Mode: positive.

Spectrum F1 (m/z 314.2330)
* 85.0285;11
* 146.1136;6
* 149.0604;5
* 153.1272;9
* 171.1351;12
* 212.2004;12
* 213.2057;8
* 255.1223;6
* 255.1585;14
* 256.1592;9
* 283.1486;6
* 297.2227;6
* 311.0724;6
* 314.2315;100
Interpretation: Assigned ions: 255.1585 C14H23O4+, 212.2004 C13H26NO+. [M+H]+ of CAR 10:1, C17H31NO4 (rule-based lipid annotation). Retention time: 4.1 min.

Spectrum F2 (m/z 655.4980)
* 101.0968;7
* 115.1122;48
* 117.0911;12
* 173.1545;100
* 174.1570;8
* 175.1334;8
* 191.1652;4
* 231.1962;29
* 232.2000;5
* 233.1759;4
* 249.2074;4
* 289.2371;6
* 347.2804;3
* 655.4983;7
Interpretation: Fragment formulas: 231.1962 C13H27O3+, 175.1334 C9H19O3+, 173.1545 C10H21O2+, 117.0911 C6H13O2+, 115.1122 C7H15O+, 101.0968 C6H13O+. The ion is C34H71O11+. Class: Organooxygen compounds. Retention time: 6.9 min.

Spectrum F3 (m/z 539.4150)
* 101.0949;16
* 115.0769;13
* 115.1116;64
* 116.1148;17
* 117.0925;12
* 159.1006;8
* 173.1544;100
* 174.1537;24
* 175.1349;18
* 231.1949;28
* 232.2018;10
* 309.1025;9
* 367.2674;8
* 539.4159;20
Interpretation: Fragment formulas: 231.1949 C13H27O3+, 175.1349 C9H19O3+, 173.1544 C10H21O2+, 115.1116 C7H15O+, 115.0769 C6H11O2+, 101.0949 C6H13O+. Likely formula C28H58O9 ([M+H]+, ion C28H59O9+). Class: Organooxygen compounds. Retention time: 6.3 min.
Possible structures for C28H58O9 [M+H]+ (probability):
- 17% CCCCOC(C)COC(C)COC(C)COC(C)COC(C)COC(C)COC(C)COC(C)CO
- 15% CCCCOCC(C)OCC(C)OCC(C)OCC(C)OCC(C)OCC(C)OCC(C)OCC(C)O
- 68% something else

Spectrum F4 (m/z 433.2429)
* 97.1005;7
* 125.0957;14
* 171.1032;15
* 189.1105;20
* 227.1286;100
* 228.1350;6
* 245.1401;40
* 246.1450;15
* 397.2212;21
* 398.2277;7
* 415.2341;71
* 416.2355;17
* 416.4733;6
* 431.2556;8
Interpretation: Peaks explained: 415.2341 C21H35O8+, 397.2212 C21H33O7+, 245.1401 C12H21O5+, 227.1286 C12H19O4+. Best ion formula, uncertain: C21H37O9+. Retention time: 4.3 min.

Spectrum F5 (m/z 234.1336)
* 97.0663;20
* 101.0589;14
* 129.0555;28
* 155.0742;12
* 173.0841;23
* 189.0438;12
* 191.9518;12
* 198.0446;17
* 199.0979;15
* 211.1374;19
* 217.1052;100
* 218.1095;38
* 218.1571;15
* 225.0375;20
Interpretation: Main product ions: 217.1052 C10H17O5+, 199.0979 C10H15O4+, 129.0555 C6H9O3+, 101.0589 C5H9O2+, 97.0663 C6H9O+. The ion is C10H20NO5+. Retention time: 2.8 min.

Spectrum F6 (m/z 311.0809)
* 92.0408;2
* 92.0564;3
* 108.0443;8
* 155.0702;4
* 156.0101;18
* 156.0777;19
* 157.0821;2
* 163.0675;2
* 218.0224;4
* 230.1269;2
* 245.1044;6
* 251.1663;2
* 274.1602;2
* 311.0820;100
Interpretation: Fragments: 245.1044 C12H13N4O2+, 218.0224 C6H8N3O4S+, 156.0777 C6H10N3O2+, 155.0702 C8H11O3+, 108.0443 C6H6NO+. C12H14N4O4S, [M+H]+: Sulfadimethoxine or an isomer (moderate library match). COc1cc(NS(=O)(=O)c2ccc(N)cc2)nc(OC)n1 Ambiguous: Sulfadoxine (COc1ncnc(NS(=O)(=O)c2ccc(N)cc2)c1OC) fits too. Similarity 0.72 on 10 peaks. Retention time: 3.5 min.

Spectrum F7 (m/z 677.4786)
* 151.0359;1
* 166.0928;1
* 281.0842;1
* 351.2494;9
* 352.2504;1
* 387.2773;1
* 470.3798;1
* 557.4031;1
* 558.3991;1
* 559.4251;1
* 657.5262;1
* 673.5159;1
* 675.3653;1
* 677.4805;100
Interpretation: Likely formula C34H70O11 ([M+Na]+, ion C34H70NaO11+). Class: Organooxygen compounds. Another ion of the same compound would help confirm this. Retention time: 6.8 min.

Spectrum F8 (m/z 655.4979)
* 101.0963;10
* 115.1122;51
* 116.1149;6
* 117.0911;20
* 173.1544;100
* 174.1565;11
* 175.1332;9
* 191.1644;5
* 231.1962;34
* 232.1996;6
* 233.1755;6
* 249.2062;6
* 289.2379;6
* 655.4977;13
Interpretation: Fragment formulas: 231.1962 C13H27O3+, 175.1332 C9H19O3+, 173.1544 C10H21O2+, 117.0911 C6H13O2+, 115.1122 C7H15O+, 101.0963 C6H13O+. The ion is C34H71O11+. Class: Organooxygen compounds. Retention time: 6.9 min.

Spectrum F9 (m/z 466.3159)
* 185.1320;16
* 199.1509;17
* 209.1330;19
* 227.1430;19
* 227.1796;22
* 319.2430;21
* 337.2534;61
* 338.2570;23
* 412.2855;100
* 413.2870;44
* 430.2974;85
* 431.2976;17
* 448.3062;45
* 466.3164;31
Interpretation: Assigned ions: 448.3062 C26H42NO5+, 430.2974 C26H40NO4+, 412.2855 C26H38NO3+, 337.2534 C24H33O+. Level 3: C26H43NO6 | [M+H]+ | glycocholic acid or isomer | CC(CCC(=O)NCC(=O)O)C1CCC2C3C(O)CC4CC(O)CCC4(C)C3CC(O)C12C. Retention time: 4.2 min.

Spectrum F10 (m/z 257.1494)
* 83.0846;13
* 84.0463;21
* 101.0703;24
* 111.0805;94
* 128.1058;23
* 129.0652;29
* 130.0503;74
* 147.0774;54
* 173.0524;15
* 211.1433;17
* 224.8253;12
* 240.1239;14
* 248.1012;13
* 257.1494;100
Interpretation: Assigned ions: 147.0774 C5H11N2O3+, 130.0503 C5H8NO3+, 129.0652 C5H9N2O2+, 111.0805 C7H11O+. Likely formula C12H20N2O4 ([M+H]+, ion C12H21N2O4+). Retention time: 2.0 min.
Possible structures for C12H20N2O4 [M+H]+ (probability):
- 30% N(2)-[(2E)-3-methylhex-2-enoyl]-glutamine, CCCC(C)=CC(=O)NC(CCC(N)=O)C(=O)O
- 3% 5-amino-2-(hept-2-enoylamino)-5-oxopentanoic acid, CCCCC=CC(=O)NC(CCC(N)=O)C(=O)O (in silico)
- 67% something else

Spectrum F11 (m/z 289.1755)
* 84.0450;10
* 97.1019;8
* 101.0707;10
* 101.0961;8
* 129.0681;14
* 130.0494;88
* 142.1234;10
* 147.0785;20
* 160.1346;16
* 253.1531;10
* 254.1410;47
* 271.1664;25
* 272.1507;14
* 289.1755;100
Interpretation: Fragments: 254.1410 C13H20NO4+, 130.0494 C5H8NO3+. Likely formula C13H24N2O5 ([M+H]+, ion C13H25N2O5+). Retention time: 2.8 min.
Possible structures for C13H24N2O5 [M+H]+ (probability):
- 18% 5-amino-2-(3-hydroxyoctanoylamino)-5-oxopentanoic acid, CCCCCC(O)CC(=O)NC(CCC(N)=O)C(=O)O (in silico)
- 6% CCCCC(C)(O)CC(=O)NC(CCC(N)=O)C(=O)O
- 76% something else

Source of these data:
MS platform: maXis
Preparation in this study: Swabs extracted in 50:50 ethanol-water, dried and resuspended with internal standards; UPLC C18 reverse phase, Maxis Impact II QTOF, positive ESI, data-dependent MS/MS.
Study design: Healthy volunteers wore silver-threaded (X-Static) and non-silver T-shirts in alternating phases over about 11 weeks. Skin swabs from armpits, chest and back, plus shirt swabs, were profiled by LC-MS/MS to see how silver clothing changes skin chemistry and microbiome.
This injection: method: reverse phase C18, positive ESI, Maxis Impact II; run type: pooled QC
Data set: Lululemon clothes study
Keywords: clothes, beauty
MassIVE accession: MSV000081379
